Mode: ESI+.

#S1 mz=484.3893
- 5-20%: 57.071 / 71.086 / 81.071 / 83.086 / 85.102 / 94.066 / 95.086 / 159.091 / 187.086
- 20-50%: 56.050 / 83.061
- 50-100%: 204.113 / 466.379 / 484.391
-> Likely formula C30H49N3O2 ([M+H]+, ion C30H50N3O2+). Likely class: Azoles. (p = 0.98). It comes off at 452 s.
Assigned peaks: m/z 56.050 C3H6N+; m/z 57.071 C4H9+; m/z 71.086 C5H11+; m/z 81.071 C6H9+; m/z 83.061 C4H7N2+; m/z 83.086 C6H11+; m/z 85.102 C6H13+; m/z 94.066 C6H8N+; m/z 95.086 C7H11+; m/z 159.091 C10H11N2+; m/z 187.086 C11H11N2O+; m/z 204.113 C11H14N3O+; m/z 466.379 C30H48N3O+ (H2O lost); m/z 484.391 C30H50N3O2+ precursor
Candidates for C30H49N3O2 [M+H]+, with the chance of each: CCCCCCCCCCCCCCCCCCC(=O)Nc1c(C)n(C)n(-c2ccccc2)c1=O (in silico): 0.20; something else: 0.80

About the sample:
Organism or sample type: Homo sapiens
Mass spectrometer: Q-Exactive MS
Study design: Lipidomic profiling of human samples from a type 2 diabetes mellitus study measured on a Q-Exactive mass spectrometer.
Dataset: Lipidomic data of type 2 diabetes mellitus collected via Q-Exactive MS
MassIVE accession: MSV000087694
